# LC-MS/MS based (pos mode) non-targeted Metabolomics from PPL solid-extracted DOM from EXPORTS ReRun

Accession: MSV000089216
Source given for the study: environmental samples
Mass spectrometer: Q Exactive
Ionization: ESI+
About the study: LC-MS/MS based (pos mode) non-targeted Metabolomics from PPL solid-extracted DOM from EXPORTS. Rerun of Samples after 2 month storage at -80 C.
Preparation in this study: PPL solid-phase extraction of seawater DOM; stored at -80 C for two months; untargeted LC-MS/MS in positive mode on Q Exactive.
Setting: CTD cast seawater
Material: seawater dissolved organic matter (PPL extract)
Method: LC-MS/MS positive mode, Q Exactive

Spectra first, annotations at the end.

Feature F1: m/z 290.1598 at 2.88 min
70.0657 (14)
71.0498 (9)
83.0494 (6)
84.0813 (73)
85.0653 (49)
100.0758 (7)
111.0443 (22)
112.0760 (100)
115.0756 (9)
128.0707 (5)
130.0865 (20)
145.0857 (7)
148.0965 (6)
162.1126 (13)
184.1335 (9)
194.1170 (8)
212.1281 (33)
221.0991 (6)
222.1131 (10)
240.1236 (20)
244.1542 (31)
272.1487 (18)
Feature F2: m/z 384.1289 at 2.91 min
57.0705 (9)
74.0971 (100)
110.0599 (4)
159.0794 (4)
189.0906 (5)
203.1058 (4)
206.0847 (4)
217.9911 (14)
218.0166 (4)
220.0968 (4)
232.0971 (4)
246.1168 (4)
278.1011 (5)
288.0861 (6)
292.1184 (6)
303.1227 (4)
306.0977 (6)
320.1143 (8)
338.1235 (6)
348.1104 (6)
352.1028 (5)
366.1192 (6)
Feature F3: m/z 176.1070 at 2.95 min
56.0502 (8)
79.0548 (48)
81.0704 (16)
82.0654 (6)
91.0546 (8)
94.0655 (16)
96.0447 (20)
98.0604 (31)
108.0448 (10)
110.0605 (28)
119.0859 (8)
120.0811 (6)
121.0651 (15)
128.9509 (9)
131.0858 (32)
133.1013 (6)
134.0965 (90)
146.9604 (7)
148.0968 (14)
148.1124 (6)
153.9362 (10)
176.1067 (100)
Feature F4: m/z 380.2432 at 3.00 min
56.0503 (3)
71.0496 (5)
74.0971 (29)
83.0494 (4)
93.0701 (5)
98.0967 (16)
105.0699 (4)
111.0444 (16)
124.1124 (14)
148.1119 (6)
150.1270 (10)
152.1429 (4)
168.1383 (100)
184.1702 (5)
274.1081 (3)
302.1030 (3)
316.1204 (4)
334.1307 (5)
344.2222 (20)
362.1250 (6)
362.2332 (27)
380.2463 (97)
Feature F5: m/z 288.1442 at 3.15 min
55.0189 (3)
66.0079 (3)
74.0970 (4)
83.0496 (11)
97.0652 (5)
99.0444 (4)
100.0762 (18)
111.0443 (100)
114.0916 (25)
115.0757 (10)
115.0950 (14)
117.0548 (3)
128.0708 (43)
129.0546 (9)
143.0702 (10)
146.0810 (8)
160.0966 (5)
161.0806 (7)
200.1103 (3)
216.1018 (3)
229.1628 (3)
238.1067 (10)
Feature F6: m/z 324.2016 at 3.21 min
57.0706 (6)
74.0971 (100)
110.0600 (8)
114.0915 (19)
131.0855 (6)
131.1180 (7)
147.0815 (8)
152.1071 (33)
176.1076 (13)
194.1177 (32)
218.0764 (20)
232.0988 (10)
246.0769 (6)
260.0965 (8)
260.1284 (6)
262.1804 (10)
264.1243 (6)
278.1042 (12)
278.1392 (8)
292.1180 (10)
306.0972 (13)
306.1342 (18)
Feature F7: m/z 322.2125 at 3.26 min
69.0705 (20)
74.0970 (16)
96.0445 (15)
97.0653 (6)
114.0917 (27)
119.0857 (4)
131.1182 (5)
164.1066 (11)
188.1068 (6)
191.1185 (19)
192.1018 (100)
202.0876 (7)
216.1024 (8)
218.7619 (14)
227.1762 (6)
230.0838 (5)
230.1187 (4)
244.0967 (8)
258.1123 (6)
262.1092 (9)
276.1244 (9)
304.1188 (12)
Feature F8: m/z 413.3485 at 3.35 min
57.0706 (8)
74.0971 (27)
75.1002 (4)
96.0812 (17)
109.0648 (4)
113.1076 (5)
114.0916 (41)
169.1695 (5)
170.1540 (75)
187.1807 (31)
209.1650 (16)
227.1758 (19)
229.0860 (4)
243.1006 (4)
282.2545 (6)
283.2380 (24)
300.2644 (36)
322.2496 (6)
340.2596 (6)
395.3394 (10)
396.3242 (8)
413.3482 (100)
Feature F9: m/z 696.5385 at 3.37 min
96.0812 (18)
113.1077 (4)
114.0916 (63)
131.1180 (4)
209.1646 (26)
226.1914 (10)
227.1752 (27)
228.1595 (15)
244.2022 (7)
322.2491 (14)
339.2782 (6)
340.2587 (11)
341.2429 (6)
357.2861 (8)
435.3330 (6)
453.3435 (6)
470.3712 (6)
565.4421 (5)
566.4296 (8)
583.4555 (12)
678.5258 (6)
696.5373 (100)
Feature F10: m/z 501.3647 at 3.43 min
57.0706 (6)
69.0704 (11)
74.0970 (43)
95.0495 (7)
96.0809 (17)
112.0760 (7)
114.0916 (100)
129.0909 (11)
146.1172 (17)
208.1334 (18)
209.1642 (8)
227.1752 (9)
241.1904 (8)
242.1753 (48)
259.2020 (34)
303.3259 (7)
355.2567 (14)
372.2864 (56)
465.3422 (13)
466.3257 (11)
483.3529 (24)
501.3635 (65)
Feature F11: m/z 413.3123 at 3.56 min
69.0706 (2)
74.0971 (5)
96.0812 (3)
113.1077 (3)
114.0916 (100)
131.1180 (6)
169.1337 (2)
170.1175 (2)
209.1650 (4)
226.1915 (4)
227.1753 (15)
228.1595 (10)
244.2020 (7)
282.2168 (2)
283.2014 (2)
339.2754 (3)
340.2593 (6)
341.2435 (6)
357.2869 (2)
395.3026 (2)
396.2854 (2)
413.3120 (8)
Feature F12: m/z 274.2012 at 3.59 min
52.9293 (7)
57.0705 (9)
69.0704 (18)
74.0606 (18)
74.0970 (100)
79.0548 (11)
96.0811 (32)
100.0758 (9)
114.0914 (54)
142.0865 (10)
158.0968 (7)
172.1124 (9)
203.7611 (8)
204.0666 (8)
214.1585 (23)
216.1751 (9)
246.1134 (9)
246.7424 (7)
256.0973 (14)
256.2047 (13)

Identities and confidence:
F1 (290.1598): Likely formula C13H23NO6 ([M+H]+, ion C13H24NO6+).
Peak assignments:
m/z 70.0657 C4H8N+
m/z 71.0498 C4H7O+
m/z 83.0494 C5H7O+
m/z 84.0813 C5H10N+
m/z 85.0653 C5H9O+
m/z 100.0758 C5H10NO+
m/z 111.0443 C6H7O2+
m/z 112.0760 C6H10NO+
m/z 115.0756 C6H11O2+
m/z 128.0707 C6H10NO2+
m/z 130.0865 C6H12NO2+
m/z 145.0857 C7H13O3+
m/z 148.0965 C6H14NO3+
m/z 162.1126 C7H16NO3+
m/z 184.1335 C10H18NO2+
m/z 212.1281 C11H18NO3+ loss of C2H6O3
m/z 222.1131 C12H16NO3+ loss of CH8O3
m/z 240.1236 C12H18NO4+ loss of CH6O2
m/z 244.1542 C12H22NO4+ loss of CH2O2
F2 (384.1289): Ion formula probably C17H22NO9+. Confidence 0.65.
Peak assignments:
m/z 57.0705 C4H9+
m/z 74.0971 C4H12N+
m/z 110.0599 C6H8NO+
m/z 189.0906 C12H13O2+
m/z 220.0968 C12H14NO3+
m/z 232.0971 C13H14NO3+
m/z 292.1184 C15H18NO5+ loss of C2H4O4
m/z 306.0977 C15H16NO6+ loss of C2H6O3
m/z 320.1143 C16H18NO6+ loss of CH2O2 + H2O
m/z 338.1235 C16H20NO7+ loss of CH2O2
m/z 352.1028 C16H18NO8+ loss of CH4O
m/z 366.1192 C17H20NO8+ loss of H2O
F3 (176.1070): Ion formula C11H14NO+; adduct and structure open. Confidence 1.00.
Peak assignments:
m/z 56.0502 C3H6N+
m/z 79.0548 C6H7+ loss of C5H7NO
m/z 81.0704 C6H9+ loss of C5H5NO
m/z 82.0654 C5H8N+ loss of C6H6O
m/z 91.0546 C7H7+ loss of C4H7NO
m/z 94.0655 C6H8N+ loss of C5H6O
m/z 96.0447 C5H6NO+ loss of C6H8
m/z 98.0604 C5H8NO+ loss of C6H6
m/z 108.0448 C6H6NO+ loss of C5H8
m/z 110.0605 C6H8NO+ loss of C5H6
m/z 119.0859 C9H11+ loss of C2H3NO
m/z 120.0811 C8H10N+ loss of C3H4O
m/z 121.0651 C8H9O+ loss of C3H5N
m/z 131.0858 C10H11+ loss of CH3NO
m/z 133.1013 C10H13+ loss of HNCO
m/z 134.0965 C9H12N+ loss of C2H2O
m/z 148.1124 C10H14N+ loss of CO
m/z 176.1067 precursor
F4 (380.2432): Ion formula C21H34NO5+; adduct and structure open. Confidence 1.00.
Peak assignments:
m/z 71.0496 C4H7O+
m/z 74.0971 C4H12N+
m/z 93.0701 C7H9+
m/z 98.0967 C6H12N+
m/z 111.0444 C6H7O2+
m/z 124.1124 C8H14N+
m/z 148.1119 C10H14N+
m/z 168.1383 C10H18NO+
m/z 184.1702 C11H22NO+
m/z 344.2222 C21H30NO3+ loss of 2 H2O
m/z 362.2332 C21H32NO4+ loss of H2O
m/z 380.2463 precursor
F5 (288.1442): Likely formula C13H21NO6 ([M+H]+, ion C13H22NO6+).
Peak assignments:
m/z 74.0970 C4H12N+
m/z 83.0496 C5H7O+
m/z 97.0652 C6H9O+
m/z 100.0762 C5H10NO+
m/z 111.0443 C6H7O2+
m/z 114.0916 C6H12NO+
m/z 115.0757 C6H11O2+
m/z 128.0708 C6H10NO2+
m/z 129.0546 C6H9O3+
m/z 143.0702 C7H11O3+
m/z 146.0810 C6H12NO3+
m/z 160.0966 C7H14NO3+
m/z 161.0806 C7H13O4+
F6 (324.2016): Ion formula C14H30NO7+; adduct and structure open. This ion alone may not settle the call. Confidence 0.93.
Peak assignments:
m/z 57.0706 C4H9+
m/z 74.0971 C4H12N+
m/z 110.0600 C6H8NO+
m/z 114.0915 C6H12NO+
m/z 131.0855 C10H11+
m/z 147.0815 C10H11O+
m/z 152.1071 C9H14NO+
m/z 176.1076 C11H14NO+
m/z 194.1177 C11H16NO2+
F7 (322.2125): Ion formula C17H28N3O3+; adduct and structure open.
Peak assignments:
m/z 69.0705 C5H9+
m/z 74.0970 C4H12N+
m/z 96.0445 C5H6NO+
m/z 97.0653 C6H9O+
m/z 114.0917 C6H12NO+
m/z 119.0857 C9H11+
m/z 131.1182 C6H15N2O+
m/z 164.1066 C10H14NO+
m/z 188.1068 C12H14NO+
m/z 191.1185 C11H15N2O+
m/z 192.1018 C11H14NO2+
m/z 227.1762 C12H23N2O2+ loss of C5H5NO
m/z 230.1187 C14H16NO2+ loss of C3H12N2O
F8 (413.3485): Likely formula C22H44N4O3 ([M+H]+, ion C22H45N4O3+).
Ranked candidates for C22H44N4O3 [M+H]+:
CCCCNC(=O)CCCCCNC(=O)CCCCCNC(=O)CCCCCN (in silico): 0.11
something else: 0.89
Peak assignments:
m/z 57.0706 C4H9+
m/z 74.0971 C4H12N+
m/z 96.0812 C6H10N+
m/z 109.0648 C7H9O+
m/z 113.1076 C6H13N2+
m/z 114.0916 C6H12NO+
m/z 169.1695 C10H21N2+
m/z 170.1540 C10H20NO+
m/z 187.1807 C10H23N2O+
m/z 209.1650 C12H21N2O+
m/z 227.1758 C12H23N2O2+
m/z 282.2545 C16H32N3O+
m/z 283.2380 C16H31N2O2+
m/z 340.2596 C18H34N3O3+ loss of C4H11N
m/z 395.3394 C22H43N4O2+ loss of H2O
m/z 396.3242 C22H42N3O3+ loss of NH3
m/z 413.3482 precursor
F9 (696.5385): Likely formula C36H69N7O6 ([M+H]+, ion C36H70N7O6+). Confidence 0.92.
Ranked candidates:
NCCCCCC(=O)NCCCCCC(=O)NCCCCCC(=O)NCCCCCC(=O)NCCCCCC(=O)NCCCCCC(N)=O as [M+H]+ (in silico): 0.19
O=C1CCCCCNC(=O)CCCCCNC(=O)CCCCCNC(=O)CCCCCNC(=O)CCCCCNC(=O)CCCCCN1 as [M+NH4]+: 0.03
something else: 0.78
Peak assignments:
m/z 96.0812 C6H10N+
m/z 113.1077 C6H13N2+
m/z 114.0916 C6H12NO+
m/z 131.1180 C6H15N2O+
m/z 209.1646 C12H21N2O+
m/z 226.1914 C12H24N3O+
m/z 227.1752 C12H23N2O2+
m/z 228.1595 C12H22NO3+
m/z 244.2022 C12H26N3O2+
m/z 322.2491 C18H32N3O2+
m/z 340.2587 C16H32N6O2+•
m/z 341.2429 C16H31N5O3+•
m/z 470.3712 C24H48N5O4+
m/z 566.4296 C30H56N5O5+
m/z 583.4555 C30H59N6O5+
m/z 696.5373 precursor
F10 (501.3647): Likely formula C25H48N4O6 ([M+H]+, ion C25H49N4O6+). Class: Carboxylic acids and derivatives. Confidence 0.99.
Peak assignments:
m/z 57.0706 C4H9+
m/z 69.0704 C5H9+
m/z 74.0970 C4H12N+
m/z 95.0495 C6H7O+
m/z 96.0809 C6H10N+
m/z 112.0760 C6H10NO+
m/z 114.0916 C6H12NO+
m/z 129.0909 C7H13O2+
m/z 146.1172 C7H16NO2+
m/z 208.1334 C12H18NO2+
m/z 227.1752 C12H23N2O2+
m/z 242.1753 C13H24NO3+
m/z 259.2020 C13H27N2O3+
m/z 355.2567 C14H35N4O6+
m/z 372.2864 C19H38N3O4+
m/z 501.3635 precursor
F11 (413.3123): Ion formula probably C21H41N4O4+. Confidence 0.70.
Peak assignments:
m/z 74.0971 C4H12N+
m/z 114.0916 C6H12NO+
m/z 131.1180 C6H15N2O+
m/z 226.1915 C12H24N3O+
m/z 227.1753 C12H23N2O2+
m/z 228.1595 C12H22NO3+
m/z 244.2020 C12H26N3O2+
m/z 341.2435 C18H33N2O4+ loss of C3H8N2
m/z 413.3120 precursor
F12 (274.2012): Ion formula C14H28NO4+; adduct and structure open.
Peak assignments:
m/z 57.0705 C4H9+
m/z 69.0704 C5H9+
m/z 74.0606 C3H8NO+
m/z 74.0970 C4H12N+
m/z 79.0548 C6H7+
m/z 96.0811 C6H10N+
m/z 100.0758 C5H10NO+
m/z 114.0914 C6H12NO+
m/z 142.0865 C7H12NO2+
m/z 158.0968 C11H12N+
m/z 172.1124 C12H14N+
